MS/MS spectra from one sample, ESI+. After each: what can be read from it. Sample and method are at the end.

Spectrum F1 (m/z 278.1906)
91.0550 : 397 <C7H7+ benzyl/tropylium>
105.0702 : 542 <C8H9+>
117.0702 : 679 <C9H9+>
155.0858 : 427 <C12H11+>
179.0852 : 384 <C14H11+ loss of C6H13N>
191.0857 : 999 <C15H11+ loss of C5H13N>
205.1009 : 556 <C16H13+ (piece *C=C1c2ccccc2CCc2ccccc21)>
218.1089 : 733 <C17H14+•>
233.1326 : 858 <C18H17+ loss of C2H7N>
278.1902 : 400 <C20H24N+ (precursor)>
Which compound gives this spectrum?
Putatively Amitriptyline (C20H23N, [M+H]+): CN(C)CCC=C1c2ccccc2CCc2ccccc21. (Benzenoids > Dibenzocycloheptenes). Elutes at 5.1 min.

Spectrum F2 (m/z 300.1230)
184.1117 : 46 <C13H14N+>
212.1066 : 120 <C14H14NO+ loss of C3H4O3>
268.0969 : 999 <C16H14NO3+ loss of CH4O>
269.1004 : 158
286.1075 : 42 <C16H16NO4+ loss of CH2>
What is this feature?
Ion C17H18NO4+, likely [M+H]+ of C17H17NO4; structure open. Class: Coumarins and derivatives. (p = 1.00). Elutes at 5.7 min.
Candidates for C17H17NO4 [M+H]+, with the chance of each: COC(=O)c1cc2cc3c4c(c2oc1=O)CCCN4CCC3 (in silico) (20%) | something else (80%)

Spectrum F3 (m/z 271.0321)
65.0396 : 45 <C5H5+>
68.0525 : 32
92.0502 : 400 <C6H6N+ (piece *c1ccc(N)cc1)>
108.0448 : 999 <C6H6NO+>
109.0482 : 81
110.0591 : 72 <C6H8NO+>
116.0304 : 131
156.0111 : 848 <C6H6NO2S+ (piece *S(=O)(=O)c1ccc(N)cc1)>
157.0186 : 90
158.0078 : 61
Which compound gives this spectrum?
Level 2: sulfamethizole | C9H10N4O2S2 | [M+H]+ | Cc1nnc(NS(=O)(=O)c2ccc(N)cc2)s1. (Benzene and substituted derivatives). Elutes at 3.0 min.

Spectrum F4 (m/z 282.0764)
182.0603 : 358 <C12H8NO+>
183.0616 : 37
210.0554 : 410 <C13H8NO2+ loss of C3H4O2>
210.0912 : 403 <C14H12NO+ loss of C2O3>
211.0602 : 54
211.0943 : 57
238.0864 : 999 <C15H12NO2+ loss of CO2>
239.0890 : 132
282.0764 : 383 <C16H12NO4+ (precursor)>
Which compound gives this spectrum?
Ion C16H12NO4+, likely [M+H]+ of C16H11NO4; structure open. (p = 0.80). Elutes at 0.5 min.

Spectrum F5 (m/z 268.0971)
156.0814 : 20
184.1123 : 647 <C13H14N+ loss of C3O3>
185.1157 : 93
196.1109 : 22
212.1073 : 509 <C14H14NO+ loss of C2O2>
213.1108 : 72
268.0970 : 999 <C16H14NO3+ (precursor)>
Which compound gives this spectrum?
Composition C16H14NO3+; not identified further. Class: Coumarins and derivatives. (p = 0.99). Elutes at 6.1 min.

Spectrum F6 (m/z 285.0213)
80.0509 : 33
92.0500 : 365 <C6H6N+ (piece *c1ccc(N)cc1)>
96.0459 : 34
108.0444 : 947 <C6H6NO+>
109.0472 : 53
110.0603 : 52 <C6H8NO+>
130.0165 : 131 <C4H5ClN3+ (piece *Nc1ccc(Cl)nn1)>
156.0114 : 999 <C6H6NO2S+ (piece *S(=O)(=O)c1ccc(N)cc1)>
157.0136 : 67
158.0083 : 43
Best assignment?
Level 2: Sulfachloropyridazine | C10H9ClN4O2S | [M+H]+ | Clc1ccc(NS(=O)(=O)c2ccc(N)cc2)nn1. Belongs to Benzene and substituted derivatives. Elutes at 3.4 min.

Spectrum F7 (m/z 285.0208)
92.0501 : 295 <C6H6N+ (piece *c1ccc(N)cc1)>
108.0445 : 999 <C6H6NO+>
109.0483 : 56
110.0604 : 65 <C6H8NO+>
130.0164 : 99 <C4H5ClN3+ (piece *Nc1ccc(Cl)nn1)>
156.0114 : 852 <C6H6NO2S+ (piece *S(=O)(=O)c1ccc(N)cc1)>
157.0151 : 60
158.0097 : 37
Which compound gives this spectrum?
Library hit: Sulfachloropyridazine; C10H9ClN4O2S; [M+H]+; Nc1ccc(S(=O)(=O)Nc2ccc(Cl)nn2)cc1. Class: Benzenoids > Benzene and substituted derivatives. Elutes at 3.4 min.

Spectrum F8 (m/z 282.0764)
182.0605 : 259 <C12H8NO+>
183.0657 : 42
195.0685 : 33
210.0548 : 392 <C13H8NO2+ loss of C3H4O2>
210.0908 : 355 <C14H12NO+ loss of C2O3>
211.0576 : 91
211.0947 : 57
238.0863 : 999 <C15H12NO2+ loss of CO2>
239.0869 : 107
282.0759 : 240 <C16H12NO4+ (precursor)>
Identity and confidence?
Composition C16H12NO4+; not identified further. (p = 0.98). Elutes at 0.3 min.

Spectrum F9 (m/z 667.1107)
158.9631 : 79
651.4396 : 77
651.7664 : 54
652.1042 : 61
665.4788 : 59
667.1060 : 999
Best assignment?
Unassigned. Elutes at 11.5 min.

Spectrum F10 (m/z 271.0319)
92.0499 : 337 <C6H6N+ (piece *c1ccc(N)cc1)>
108.0447 : 999 <C6H6NO+>
109.0477 : 65
110.0601 : 74 <C6H8NO+>
116.0277 : 126 <C3H6N3S+>
156.0115 : 844 <C6H6NO2S+ (piece *S(=O)(=O)c1ccc(N)cc1)>
157.0143 : 49
Annotation?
Level 2: sulfamethizole | C9H10N4O2S2 | [M+H]+ | Cc1nnc(NS(=O)(=O)c2ccc(N)cc2)s1. Compound class: Benzenoids / Benzene and substituted derivatives. Elutes at 3.0 min.

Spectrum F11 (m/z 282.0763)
182.0604 : 335 <C12H8NO+>
183.0630 : 46
210.0552 : 495 <C13H8NO2+ loss of C3H4O2>
210.0910 : 416 <C14H12NO+ loss of C2O3>
211.0598 : 62
211.0947 : 69
238.0866 : 999 <C15H12NO2+ loss of CO2>
239.0909 : 140
282.0764 : 392 <C16H12NO4+ (precursor)>
Identity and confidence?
Ion C16H12NO4+, likely [M+H]+ of C16H11NO4; structure open. (p = 0.80). Elutes at 0.5 min.

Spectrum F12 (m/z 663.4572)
158.9649 : 70
439.2054 : 180 <C26H32O4P+>
440.2062 : 112
495.2658 : 999 <C30H40O4P+>
496.2721 : 300
551.3296 : 777 <C34H48O4P+>
552.3325 : 261
607.3898 : 464 <C38H56O4P+ loss of C4H8>
608.3938 : 145
663.4532 : 213 <C42H64O4P+ (precursor)>
What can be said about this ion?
Tris(2,4-di-tert-butylphenyl)phosphate, C42H63O4P, [M+H]+, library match (level 2). SMILES c1(C(C)(C)C)ccc(OP(=O)(Oc2ccc(C(C)(C)C)cc2C(C)(C)C)Oc2ccc(C(C)(C)C)cc2C(C)(C)C)c(C(C)(C)C)c1. (Organic acids and derivatives > Organic phosphoric acids and derivatives). Elutes at 11.8 min.

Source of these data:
Acquired on: maXis
Preparation in this study: Standard ethanol extraction; C18 reversed-phase UHPLC, Bruker maXis Impact QTOF, positive polarity LC-MS/MS.
Run type: standard
Material: standard mix
Method: C18 RP-UHPLC, positive polarity, maXis Impact
Data set: GFOP - Food - Plate18 fermentedLQ
Repository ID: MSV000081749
